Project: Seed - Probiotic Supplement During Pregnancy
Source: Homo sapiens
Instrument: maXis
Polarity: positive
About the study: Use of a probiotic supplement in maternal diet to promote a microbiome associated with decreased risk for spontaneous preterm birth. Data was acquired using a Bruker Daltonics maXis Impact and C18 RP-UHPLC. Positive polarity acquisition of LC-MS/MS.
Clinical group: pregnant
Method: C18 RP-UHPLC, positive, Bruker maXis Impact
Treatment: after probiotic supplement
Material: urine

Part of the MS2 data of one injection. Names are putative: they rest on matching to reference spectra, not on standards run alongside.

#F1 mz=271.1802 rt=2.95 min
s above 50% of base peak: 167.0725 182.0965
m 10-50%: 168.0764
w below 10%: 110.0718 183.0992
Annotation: Doxylamine, C17H22N2O, [M+H]+, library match (level 2). SMILES c1ccccc1C(C)(OCCN(C)C)c1ccccn1 Regioisomers cannot be ruled out by MS2.
Peak assignments: 167.0725 C12H9N+•; 182.0965 C13H12N+ (piece *C(C)(c1ccccc1)c1ccccn1)

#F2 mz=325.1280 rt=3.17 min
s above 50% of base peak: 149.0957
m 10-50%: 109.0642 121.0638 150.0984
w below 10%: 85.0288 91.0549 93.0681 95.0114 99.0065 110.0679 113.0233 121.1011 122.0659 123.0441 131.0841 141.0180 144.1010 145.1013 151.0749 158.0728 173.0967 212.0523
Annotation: The ion is C16H21O7+.
Peak assignments: 85.0288 C4H5O2+; 91.0549 C7H7+; 95.0114 C5H3O2+; 109.0642 C7H9O+; 121.0638 C8H9O+; 121.1011 C9H13+; 141.0180 C6H5O4+; 149.0957 C10H13O+

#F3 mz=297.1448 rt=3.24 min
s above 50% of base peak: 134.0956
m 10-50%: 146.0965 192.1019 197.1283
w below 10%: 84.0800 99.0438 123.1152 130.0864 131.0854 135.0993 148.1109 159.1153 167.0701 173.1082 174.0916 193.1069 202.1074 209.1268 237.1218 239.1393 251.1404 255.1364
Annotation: Likely formula C14H20N2O5 ([M+H]+, ion C14H21N2O5+).
Structure candidates for C14H20N2O5 [M+H]+, most likely first: CC(=O)NC(CCCCn1cccc1C(=O)CO)C(=O)O (in silico), p=0.11; CC(=O)NC(CCCCn1c(C=O)ccc1CO)C(=O)O (in silico), p=0.03; other, p=0.86
Peak assignments: 84.0800 C5H10N+; 130.0864 C6H12NO2+; 134.0956 C9H12N+; 146.0965 C10H12N+; 148.1109 C10H14N+; 174.0916 C11H12NO+; 192.1019 C11H14NO2+; 197.1283 C10H17N2O2+; 209.1268 C11H17N2O2+ loss of C3H4O3; 239.1393 C12H19N2O3+ loss of C2H2O2

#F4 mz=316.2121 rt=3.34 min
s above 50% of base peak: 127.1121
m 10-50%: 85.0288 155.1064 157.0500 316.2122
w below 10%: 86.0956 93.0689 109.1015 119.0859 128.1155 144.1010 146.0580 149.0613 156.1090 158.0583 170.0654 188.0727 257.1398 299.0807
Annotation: [M+H]+ of CAR 9:1;O, C16H29NO5 (rule-based lipid annotation).
Peak assignments: 85.0288 C4H5O2+; 109.1015 C8H13+; 127.1121 C8H15O+; 144.1010 C7H14NO2+; 155.1064 C9H15O2+; 157.0500 C7H9O4+; 316.2122 precursor

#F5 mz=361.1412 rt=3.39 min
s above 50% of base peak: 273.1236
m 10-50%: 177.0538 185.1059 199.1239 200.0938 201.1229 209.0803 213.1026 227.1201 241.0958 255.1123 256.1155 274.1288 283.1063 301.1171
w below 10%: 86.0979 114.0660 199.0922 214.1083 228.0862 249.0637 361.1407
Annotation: Likely formula C18H20N2O6 ([M+H]+, ion C18H21N2O6+).
Structure candidates for C18H20N2O6 [M+H]+, most likely first: CC1=C(CCC(=O)O)C(=Cc2[nH]c(C=O)c(C)c2CCC(=O)O)NC1=O (in silico), p=0.09; Cc1c(-c2[nH]c(C=O)c(CCC(=O)O)c2C)[nH]c(C=O)c1CCC(=O)O (in silico), p=0.03; Cc1c(C=O)[nH]c(-c2[nH]c(C=O)c(C)c2CCC(=O)O)c1CCC(=O)O (in silico), p=0.03; other, p=0.85
Peak assignments: 177.0538 C10H9O3+; 185.1059 C12H13N2+; 199.1239 C13H15N2+; 200.0938 C12H12N2O+•; 209.0803 C11H13O4+; 213.1026 C13H13N2O+; 228.0862 C10H14NO5+; 241.0958 C14H13N2O2+; 249.0637 C15H9N2O2+; 255.1123 C15H15N2O2+; 273.1236 C15H17N2O3+ loss of C3H4O3; 283.1063 C16H15N2O3+ loss of C2H6O3; 301.1171 C16H17N2O4+ loss of C2H4O2; 361.1407 precursor

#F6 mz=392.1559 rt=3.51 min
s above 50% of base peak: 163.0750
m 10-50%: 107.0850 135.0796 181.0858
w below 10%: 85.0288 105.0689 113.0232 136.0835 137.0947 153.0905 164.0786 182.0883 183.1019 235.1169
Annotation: Likely formula C16H22O10 ([M+NH4]+, ion C16H26NO10+).
Peak assignments: 107.0850 C8H11+; 135.0796 C9H11O+; 163.0750 C10H11O2+; 181.0858 C10H13O3+

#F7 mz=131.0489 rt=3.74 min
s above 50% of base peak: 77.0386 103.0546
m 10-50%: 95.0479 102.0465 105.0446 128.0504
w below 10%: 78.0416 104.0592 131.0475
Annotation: The ion is C9H7O+.
Peak assignments: 77.0386 C6H5+ loss of C3H2O; 102.0465 C8H6+•; 103.0546 C8H7+ loss of CO; 131.0475 precursor

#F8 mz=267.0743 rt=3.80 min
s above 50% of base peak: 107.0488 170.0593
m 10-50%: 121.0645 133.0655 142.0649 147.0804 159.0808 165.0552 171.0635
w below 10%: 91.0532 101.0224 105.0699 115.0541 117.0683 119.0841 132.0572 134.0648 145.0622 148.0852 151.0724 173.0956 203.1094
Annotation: Likely formula C13H12N2O3 ([M+Na]+, ion C13H12N2NaO3+). Another ion of the same compound would help confirm this.
Peak assignments: 91.0532 C7H7+; 101.0224 C4H5O3+; 105.0699 C8H9+; 107.0488 C7H7O+; 115.0541 C9H7+; 119.0841 C9H11+; 121.0645 C8H9O+; 133.0655 C9H9O+; 142.0649 C10H8N+; 147.0804 C10H11O+; 159.0808 C11H11O+; 165.0552 C9H9O3+; 170.0593 C11H8NO+ loss of C2H4NNaO2

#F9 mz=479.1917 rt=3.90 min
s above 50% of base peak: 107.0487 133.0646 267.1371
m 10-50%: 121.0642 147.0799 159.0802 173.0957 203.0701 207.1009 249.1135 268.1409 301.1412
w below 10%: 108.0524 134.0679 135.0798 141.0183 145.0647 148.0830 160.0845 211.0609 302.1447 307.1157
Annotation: Likely formula C24H30O10 ([M+H]+, ion C24H31O10+).
Structure candidates for C24H30O10 [M+H]+, most likely first: Enterodiol glucuronide, O=C(O)C1OC(Oc2cccc(CC(CO)C(CO)Cc3cccc(O)c3)c2)C(O)C(O)C1O, p=0.11; other, p=0.89
Peak assignments: 107.0487 C7H7O+; 121.0642 C8H9O+; 133.0646 C9H9O+; 135.0798 C9H11O+; 141.0183 C6H5O4+; 145.0647 C10H9O+; 147.0799 C10H11O+; 159.0802 C11H11O+; 173.0957 C12H13O+; 203.0701 C12H11O3+; 207.1009 C12H15O3+; 211.0609 C10H11O5+; 267.1371 C18H19O2+; 301.1412 C18H21O4+; 307.1157 C16H19O6+

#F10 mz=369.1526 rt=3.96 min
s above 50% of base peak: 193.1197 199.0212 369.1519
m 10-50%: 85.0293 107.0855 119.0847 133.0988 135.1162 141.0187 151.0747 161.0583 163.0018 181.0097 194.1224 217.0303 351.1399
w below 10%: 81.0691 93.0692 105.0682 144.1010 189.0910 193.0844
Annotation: Likely formula C16H26O8 ([M+Na]+, ion C16H26NaO8+).
Peak assignments: 81.0691 C6H9+; 85.0293 C4H5O2+; 93.0692 C7H9+; 107.0855 C8H11+; 119.0847 C9H11+; 135.1162 C10H15+; 141.0187 C6H5O4+; 151.0747 C9H11O2+; 161.0583 C10H9O2+; 181.0097 C6H6NaO5+; 189.0910 C12H13O2+; 193.1197 C10H18NaO2+; 199.0212 C6H8NaO6+; 217.0303 C6H10NaO7+; 351.1399 C16H24NaO7+ loss of H2O; 369.1519 precursor

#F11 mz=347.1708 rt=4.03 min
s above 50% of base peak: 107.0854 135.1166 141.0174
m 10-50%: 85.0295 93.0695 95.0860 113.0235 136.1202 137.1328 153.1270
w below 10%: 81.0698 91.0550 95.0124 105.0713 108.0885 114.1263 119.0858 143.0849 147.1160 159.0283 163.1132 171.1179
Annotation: Likely formula C16H26O8 ([M+H]+, ion C16H27O8+).
Peak assignments: 81.0698 C6H9+; 91.0550 C7H7+; 93.0695 C7H9+; 95.0124 C5H3O2+; 95.0860 C7H11+; 107.0854 C8H11+; 113.0235 C5H5O3+; 119.0858 C9H11+; 135.1166 C10H15+; 137.1328 C10H17+; 141.0174 C6H5O4+; 143.0849 C11H11+; 147.1160 C11H15+; 153.1270 C10H17O+; 159.0283 C6H7O5+

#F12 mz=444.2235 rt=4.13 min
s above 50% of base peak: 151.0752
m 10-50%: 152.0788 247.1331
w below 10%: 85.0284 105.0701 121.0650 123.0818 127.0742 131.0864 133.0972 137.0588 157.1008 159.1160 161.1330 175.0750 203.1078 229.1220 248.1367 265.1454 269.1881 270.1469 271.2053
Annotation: Likely formula C21H30O9 ([M+NH4]+, ion C21H34NO9+).
Structure candidates for C21H30O9 [M+NH4]+, most likely first: gamma-CEHC Glc, Cc1c(OC2OC(CO)C(O)C(O)C2O)cc2c(c1C)OC(C)(CCC(=O)O)CC2, p=0.37; other, p=0.63
Peak assignments: 85.0284 C4H5O2+; 121.0650 C8H9O+; 151.0752 C9H11O2+; 159.1160 C12H15+; 229.1220 C15H17O2+; 247.1331 C15H19O3+; 269.1881 C19H25O+

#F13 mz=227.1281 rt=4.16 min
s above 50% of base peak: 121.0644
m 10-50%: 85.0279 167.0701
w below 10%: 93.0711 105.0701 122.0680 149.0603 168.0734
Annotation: Likely formula C12H18O4 ([M+H]+, ion C12H19O4+).
Peak assignments: 85.0279 C4H5O2+; 121.0644 C8H9O+; 149.0603 C9H9O2+ loss of C3H10O2; 167.0701 C9H11O3+ loss of C3H8O

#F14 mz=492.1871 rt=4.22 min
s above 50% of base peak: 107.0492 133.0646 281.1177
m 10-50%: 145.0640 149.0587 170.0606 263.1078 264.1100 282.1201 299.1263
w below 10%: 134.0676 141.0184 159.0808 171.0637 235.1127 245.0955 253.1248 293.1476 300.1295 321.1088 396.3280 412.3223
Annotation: The ion is C24H30NO10+.
Peak assignments: 107.0492 C7H7O+; 133.0646 C9H9O+; 141.0184 C6H5O4+; 145.0640 C10H9O+; 149.0587 C9H9O2+; 159.0808 C11H11O+; 170.0606 C11H8NO+; 235.1127 C17H15O+; 245.0955 C18H13O+; 263.1078 C18H15O2+; 281.1177 C18H17O3+; 299.1263 C18H19O4+

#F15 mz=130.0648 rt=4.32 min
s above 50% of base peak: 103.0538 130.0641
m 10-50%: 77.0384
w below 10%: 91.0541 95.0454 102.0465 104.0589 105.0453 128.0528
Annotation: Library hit: Quinoline; C9H7N; [M+H]+; c1ccc2cccnc2c1.
Peak assignments: 77.0384 C6H5+ loss of C3H3N; 102.0465 C8H6+•; 103.0538 C8H7+ loss of HCN; 130.0641 precursor

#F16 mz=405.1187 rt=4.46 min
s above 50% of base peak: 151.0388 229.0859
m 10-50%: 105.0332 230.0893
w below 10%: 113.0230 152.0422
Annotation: Likely formula C20H20O9 ([M+H]+, ion C20H21O9+).
Structure candidates for C20H20O9 [M+H]+, most likely first: COc1ccc(C(=O)c2ccccc2)c(OC2OC(C(=O)O)C(O)C(O)C2O)c1 (in silico), p=0.20; other, p=0.80
Peak assignments: 105.0332 C7H5O+; 151.0388 C8H7O3+; 229.0859 C14H13O3+

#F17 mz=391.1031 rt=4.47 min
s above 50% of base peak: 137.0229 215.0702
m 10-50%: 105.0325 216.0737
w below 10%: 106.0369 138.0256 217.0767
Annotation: Likely formula C19H18O9 ([M+H]+, ion C19H19O9+).
Peak assignments: 105.0325 C7H5O+; 137.0229 C7H5O3+; 215.0702 C13H11O3+

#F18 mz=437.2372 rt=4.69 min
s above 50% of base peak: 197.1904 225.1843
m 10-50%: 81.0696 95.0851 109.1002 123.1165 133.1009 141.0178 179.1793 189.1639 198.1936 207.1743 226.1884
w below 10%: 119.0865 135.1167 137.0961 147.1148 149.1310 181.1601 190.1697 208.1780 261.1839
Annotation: Likely formula C20H36O10 ([M+H]+, ion C20H37O10+).
Peak assignments: 81.0696 C6H9+; 95.0851 C7H11+; 109.1002 C8H13+; 119.0865 C9H11+; 123.1165 C9H15+; 133.1009 C10H13+; 135.1167 C10H15+; 137.0961 C9H13O+; 141.0178 C6H5O4+; 149.1310 C11H17+; 179.1793 C13H23+; 189.1639 C14H21+; 197.1904 C13H25O+; 207.1743 C14H23O+; 225.1843 C14H25O2+; 261.1839 C17H25O2+

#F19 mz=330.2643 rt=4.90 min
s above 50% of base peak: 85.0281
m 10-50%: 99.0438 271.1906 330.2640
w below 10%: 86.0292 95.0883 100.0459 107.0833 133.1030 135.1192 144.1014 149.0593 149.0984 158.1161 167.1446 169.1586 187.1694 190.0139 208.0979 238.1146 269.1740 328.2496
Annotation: Fragments are those of a acylcarnitine. Mass fits CAR 11:0, C18H35NO4, as [M+H]+.
Peak assignments: 85.0281 C4H5O2+; 99.0438 C5H7O2+; 144.1014 C7H14NO2+; 271.1906 C15H27O4+ loss of C3H9N; 330.2640 precursor

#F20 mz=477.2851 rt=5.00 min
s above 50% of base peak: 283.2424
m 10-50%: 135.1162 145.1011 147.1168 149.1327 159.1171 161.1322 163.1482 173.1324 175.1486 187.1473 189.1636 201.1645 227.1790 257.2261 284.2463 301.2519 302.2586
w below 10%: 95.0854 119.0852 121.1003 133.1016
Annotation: Best ion formula, uncertain: C27H41O7+.
Peak assignments: 95.0854 C7H11+; 119.0852 C9H11+; 121.1003 C9H13+; 133.1016 C10H13+; 135.1162 C10H15+; 145.1011 C11H13+; 147.1168 C11H15+; 149.1327 C11H17+; 159.1171 C12H15+; 161.1322 C12H17+; 163.1482 C12H19+; 173.1324 C13H17+; 175.1486 C13H19+; 187.1473 C14H19+; 189.1636 C14H21+; 201.1645 C15H21+; 227.1790 C17H23+; 257.2261 C19H29+; 283.2424 C21H31+; 301.2519 C21H33O+; 302.2586 C21H34O+•

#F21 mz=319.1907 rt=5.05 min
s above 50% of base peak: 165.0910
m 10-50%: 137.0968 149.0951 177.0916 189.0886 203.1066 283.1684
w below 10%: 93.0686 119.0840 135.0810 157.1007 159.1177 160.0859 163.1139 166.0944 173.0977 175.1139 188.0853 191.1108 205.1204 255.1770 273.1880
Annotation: Likely formula C19H26O4 ([M+H]+, ion C19H27O4+).
Peak assignments: 93.0686 C7H9+; 135.0810 C9H11O+; 137.0968 C9H13O+; 149.0951 C10H13O+; 157.1007 C12H13+; 165.0910 C10H13O2+; 177.0916 C11H13O2+; 203.1066 C13H15O2+; 205.1204 C13H17O2+; 283.1684 C19H23O2+ loss of 2 H2O

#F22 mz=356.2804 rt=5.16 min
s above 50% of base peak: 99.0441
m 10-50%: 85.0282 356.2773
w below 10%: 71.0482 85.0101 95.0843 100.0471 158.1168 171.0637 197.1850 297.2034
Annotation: The ion is C20H38NO4+.
Peak assignments: 85.0282 C4H5O2+; 99.0441 C5H7O2+; 297.2034 C17H29O4+ loss of C3H9N; 356.2773 precursor
